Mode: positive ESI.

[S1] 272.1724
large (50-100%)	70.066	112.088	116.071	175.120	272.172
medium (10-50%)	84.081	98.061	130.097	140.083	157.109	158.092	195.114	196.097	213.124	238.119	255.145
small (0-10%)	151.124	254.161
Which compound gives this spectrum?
Ion formula C11H22N5O3+; adduct and structure open. Class: Carboxylic acids and derivatives. It comes off at 17 s.
Fragment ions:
- 272.172 precursor
- 255.145 C11H19N4O3+ (NH3 lost)
- 213.124 C10H17N2O3+ (CH5N3 lost)
- 195.114 C10H15N2O2+ (CH7N3O lost)
- 175.120 C6H15N4O2+ (C5H7NO lost)
- 158.092 C6H12N3O2+ (C5H10N2O lost)
- 157.109 C6H13N4O+ (C5H9NO2 lost)
- 151.124 C9H15N2+ (C2H7N3O3 lost)
- 140.083 C6H10N3O+ (C5H12N2O2 lost)
- 116.071 C5H10NO2+ (C6H12N4O lost)
- 112.088 C5H10N3+ (C6H12N2O3 lost)
- 98.061 C5H8NO+ (C6H14N4O2 lost)
- 84.081 C5H10N+ (C6H12N4O3 lost)
- 70.066 C4H8N+

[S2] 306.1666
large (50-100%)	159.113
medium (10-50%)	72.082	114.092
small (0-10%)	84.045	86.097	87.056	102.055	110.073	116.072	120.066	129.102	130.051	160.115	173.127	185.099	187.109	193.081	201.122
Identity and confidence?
Ion C12H24N3O6+, likely [M+H]+ of C12H23N3O6; structure open. Class: Carboxylic acids and derivatives. It comes off at 26 s.
Ranked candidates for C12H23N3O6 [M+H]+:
- Ser-Val-Thr, CC(C)C(NC(=O)C(N)CO)C(=O)NC(C(=O)O)C(C)O 25%
- not listed 75%
Fragment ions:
- 159.113 C7H15N2O2+ (C5H9NO4 lost)
- 129.102 C6H13N2O+ (C6H11NO5 lost)
- 120.066 C4H10NO3+ (C8H14N2O3 lost)
- 114.092 C6H12NO+ (C6H12N2O5 lost)
- 86.097 C5H12N+
- 72.082 C4H10N+

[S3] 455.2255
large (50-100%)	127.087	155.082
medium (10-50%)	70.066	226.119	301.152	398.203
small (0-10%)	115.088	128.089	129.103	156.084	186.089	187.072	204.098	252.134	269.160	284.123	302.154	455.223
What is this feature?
Ion C19H31N6O7+, likely [M+H]+ of C19H30N6O7; structure open. Class: Polypeptides. It comes off at 32 s.
Ranked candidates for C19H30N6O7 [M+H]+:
- NCC(=O)N1CCCC1C(=O)N1CCCC1C(=O)NC(CCC(N)=O)C(=O)NCC(=O)O (in silico) 21%
- not listed 79%
Fragment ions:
- 455.223 precursor
- 301.152 C12H21N4O5+ (C7H10N2O2 lost)
- 269.160 C11H25O7+ (C8H6N6 lost)
- 226.119 C10H16N3O3+
- 204.098 C7H14N3O4+
- 187.072 C7H11N2O4+
- 186.089 C7H12N3O3+
- 155.082 C7H11N2O2+
- 129.103 C6H13N2O+
- 127.087 C6H11N2O+
- 115.088 C5H11N2O+
- 70.066 C4H8N+

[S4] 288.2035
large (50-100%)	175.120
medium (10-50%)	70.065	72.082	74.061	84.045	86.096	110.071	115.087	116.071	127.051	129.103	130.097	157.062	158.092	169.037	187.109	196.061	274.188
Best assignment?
Ion C12H26N5O3+, likely [M+H]+ of C12H25N5O3; structure open. Class: Carboxylic acids and derivatives. It comes off at 21 s.
Ranked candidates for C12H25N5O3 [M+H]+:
- LR dipeptide, CC(C)CC(N)C(=O)NC(CCCN=C(N)N)C(=O)O 8%
- isoleucylarginine, CCC(C)C(N)C(=O)NC(CCCN=C(N)N)C(=O)O 6%
- not listed 86%
Fragment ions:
- 274.188 C11H24N5O3+ (CH2 lost)
- 187.109 C8H15N2O3+ (C4H11N3 lost)
- 175.120 C6H15N4O2+ (C6H11NO lost)
- 158.092 C6H12N3O2+ (C6H14N2O lost)
- 157.062 C6H9N2O3+ (C6H17N3 lost)
- 129.103 C6H13N2O+ (C6H13N3O2 lost)
- 127.051 C5H7N2O2+ (C7H19N3O lost)
- 116.071 C5H10NO2+ (C7H16N4O lost)
- 115.087 C5H11N2O+ (C7H15N3O2 lost)
- 110.071 C5H8N3+ (C7H18N2O3 lost)
- 86.096 C5H12N+
- 84.045 C4H6NO+
- 74.061 C3H8NO+
- 70.065 C4H8N+

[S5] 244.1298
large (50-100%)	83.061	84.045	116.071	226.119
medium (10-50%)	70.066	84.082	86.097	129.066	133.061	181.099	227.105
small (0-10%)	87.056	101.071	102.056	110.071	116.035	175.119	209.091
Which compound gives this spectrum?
Ion formula C10H18N3O4+; adduct and structure open. Class: Carboxylic acids and derivatives. It comes off at 21 s.
Fragment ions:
- 227.105 C10H15N2O4+ (NH3 lost)
- 226.119 C10H16N3O3+ (H2O lost)
- 181.099 C9H13N2O2+ (CH5NO2 lost)
- 133.061 C4H9N2O3+ (C6H9NO lost)
- 129.066 C5H9N2O2+ (C5H9NO2 lost)
- 116.071 C5H10NO2+ (C5H8N2O2 lost)
- 116.035 C4H6NO3+ (C6H12N2O lost)
- 110.071 C5H8N3+ (C5H10O4 lost)
- 102.056 C4H8NO2+ (C6H10N2O2 lost)
- 101.071 C4H9N2O+ (C6H9NO3 lost)
- 87.056 C3H7N2O+ (C7H11NO3 lost)
- 86.097 C5H12N+ (C5H6N2O4 lost)
- 84.082 C5H10N+ (C5H8N2O4 lost)
- 84.045 C4H6NO+ (C6H12N2O3 lost)
- 83.061 C4H7N2+ (C6H11NO4 lost)
- 70.066 C4H8N+ (C6H10N2O4 lost)

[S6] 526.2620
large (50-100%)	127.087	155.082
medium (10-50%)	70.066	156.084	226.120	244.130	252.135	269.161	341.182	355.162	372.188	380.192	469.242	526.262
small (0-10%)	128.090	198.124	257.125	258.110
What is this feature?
Ion C22H36N7O8+, likely [M+H]+ of C22H35N7O8; structure open. Class: Polypeptides. It comes off at 31 s.
Ranked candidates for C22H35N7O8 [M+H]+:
- NCC(=O)N1CCCC1C(=O)N1CCCC1C(=O)NC(CCC(N)=O)C(=O)NC(CCC(N)=O)C(=O)O (in silico) 23%
- not listed 77%
Fragment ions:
- 526.262 precursor
- 469.242 C20H33N6O7+ (C2H3NO lost)
- 380.192 C12H26N7O7+ (C10H10O lost)
- 372.188 C15H26N5O6+ (C7H10N2O2 lost)
- 355.162 C15H23N4O6+ (C7H13N3O2 lost)
- 252.135 C12H18N3O3+
- 244.130 C10H18N3O4+
- 226.120 C10H16N3O3+
- 198.124 C9H16N3O2+
- 155.082 C7H11N2O2+
- 127.087 C6H11N2O+
- 70.066 C4H8N+

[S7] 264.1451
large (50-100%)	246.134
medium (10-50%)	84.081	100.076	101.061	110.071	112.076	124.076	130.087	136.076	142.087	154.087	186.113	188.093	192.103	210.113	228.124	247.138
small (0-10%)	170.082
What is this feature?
Best ion formula, uncertain: C11H22NO6+. It comes off at 24 s.
Fragment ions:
- 246.134 C11H20NO5+ (H2O lost)
- 228.124 C11H18NO4+ (2 H2O lost)
- 210.113 C11H16NO3+ (3 H2O lost)
- 192.103 C11H14NO2+ (H8O4 lost)
- 188.093 C8H14NO4+ (C3H8O2 lost)
- 186.113 C9H16NO3+ (C2H6O3 lost)
- 170.082 C8H12NO3+ (C3H10O3 lost)
- 154.087 C8H12NO2+ (C3H10O4 lost)
- 142.087 C7H12NO2+ (C4H10O4 lost)
- 136.076 C8H10NO+ (C3H12O5 lost)
- 130.087 C6H12NO2+ (C5H10O4 lost)
- 124.076 C7H10NO+ (C4H12O5 lost)
- 112.076 C6H10NO+ (C5H12O5 lost)
- 101.061 C5H9O2+ (C6H13NO4 lost)
- 100.076 C5H10NO+ (C6H12O5 lost)
- 84.081 C5H10N+ (C6H12O6 lost)

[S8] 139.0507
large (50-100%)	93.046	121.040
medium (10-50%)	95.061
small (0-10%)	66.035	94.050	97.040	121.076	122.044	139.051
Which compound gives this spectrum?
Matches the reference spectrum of Urocanic acid. Formula C6H6N2O2, ion [M+H]+, structure C(=O)(O)C=Cc1cnc[nH]1. Compound class: Organoheterocyclic compounds / Azoles. It comes off at 19 s.
Fragment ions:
- 139.051 precursor
- 121.040 C6H5N2O+ (H2O lost)
- 97.040 C4H5N2O+ (C2H2O lost)
- 95.061 C5H7N2+ (CO2 lost)
- 93.046 C5H5N2+ (CH2O2 lost)
- 66.035 C4H4N+ (C2H3NO2 lost)

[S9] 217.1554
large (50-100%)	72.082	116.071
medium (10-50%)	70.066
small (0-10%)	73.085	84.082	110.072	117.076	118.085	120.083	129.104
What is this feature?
Ion C10H21N2O3+, likely [M+H]+ of C10H20N2O3; structure open. Class: Carboxylic acids and derivatives. It comes off at 36 s.
Ranked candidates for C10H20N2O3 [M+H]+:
- Valylvaline, CC(C)C(N)C(=O)NC(C(=O)O)C(C)C 16%
- not listed 84%
Fragment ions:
- 129.104 C6H13N2O+ (C4H8O2 lost)
- 116.071 C5H10NO2+ (C5H11NO lost)
- 72.082 C4H10N+ (C6H11NO3 lost)
- 70.066 C4H8N+ (C6H13NO3 lost)

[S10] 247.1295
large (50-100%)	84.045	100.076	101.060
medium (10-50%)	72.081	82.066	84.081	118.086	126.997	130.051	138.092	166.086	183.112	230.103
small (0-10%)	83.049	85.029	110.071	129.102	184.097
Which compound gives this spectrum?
Ion C10H19N2O5+, likely [M+H]+ of C10H18N2O5; structure open. Class: Carboxylic acids and derivatives. It comes off at 27 s.
Ranked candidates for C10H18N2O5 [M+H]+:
- 2-(5-aminopentanoylamino)pentanedioic acid, NCCCCC(=O)NC(CCC(=O)O)C(=O)O 23%
- gamma-glutamylvaline, CC(C)C(NC(=O)CCC(N)C(=O)O)C(=O)O 7%
- not listed 70%
Fragment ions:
- 230.103 C10H16NO5+ (NH3 lost)
- 184.097 C9H14NO3+ (CH5NO2 lost)
- 138.092 C8H12NO+ (C2H7NO4 lost)
- 130.051 C5H8NO3+ (C5H11NO2 lost)
- 129.102 C6H13N2O+ (C4H6O4 lost)
- 101.060 C5H9O2+ (C5H10N2O3 lost)
- 100.076 C5H10NO+ (C5H9NO4 lost)
- 85.029 C4H5O2+ (C6H14N2O3 lost)
- 84.081 C5H10N+ (C5H9NO5 lost)
- 84.045 C4H6NO+ (C6H13NO4 lost)
- 83.049 C5H7O+ (C5H12N2O4 lost)
- 82.066 C5H8N+ (C5H11NO5 lost)
- 72.081 C4H10N+ (C6H9NO5 lost)

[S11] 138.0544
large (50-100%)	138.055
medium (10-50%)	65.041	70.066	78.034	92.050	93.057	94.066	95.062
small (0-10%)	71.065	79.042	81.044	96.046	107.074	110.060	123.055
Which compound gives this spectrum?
Ion formula C7H8NO2+; adduct and structure open. Class: Pyridines and derivatives. It comes off at 16 s.
Fragment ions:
- 138.055 precursor
- 110.060 C6H8NO+ (CO lost)
- 96.046 C5H6NO+ (C2H2O lost)
- 94.066 C6H8N+ (CO2 lost)
- 93.057 C6H7N+•
- 92.050 C6H6N+ (CH2O2 lost)
- 79.042 C5H5N+•
- 78.034 C5H4N+ (C2H4O2 lost)

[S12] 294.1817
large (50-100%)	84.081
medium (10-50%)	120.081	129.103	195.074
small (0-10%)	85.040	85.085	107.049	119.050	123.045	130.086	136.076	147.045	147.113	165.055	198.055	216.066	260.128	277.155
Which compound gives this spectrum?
Ion formula C15H24N3O3+; adduct and structure open. Class: Carboxylic acids and derivatives. It comes off at 33 s.
Fragment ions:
- 277.155 C15H21N2O3+ (NH3 lost)
- 165.055 C9H9O3+ (C6H15N3 lost)
- 147.113 C6H15N2O2+ (C9H9NO lost)
- 136.076 C8H10NO+ (C7H14N2O2 lost)
- 130.086 C6H12NO2+ (C9H12N2O lost)
- 129.103 C6H13N2O+ (C9H11NO2 lost)
- 123.045 C7H7O2+ (C8H17N3O lost)
- 120.081 C8H10N+ (C7H14N2O3 lost)
- 119.050 C8H7O+ (C7H17N3O2 lost)
- 107.049 C7H7O+ (C8H17N3O2 lost)
- 84.081 C5H10N+

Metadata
Organism: Homo sapiens
Instrument: maXis
Sample metadata: extract: methanol; material: saliva; time: time point 3
Dataset: SEED - Saliva Metabolomics
Accession: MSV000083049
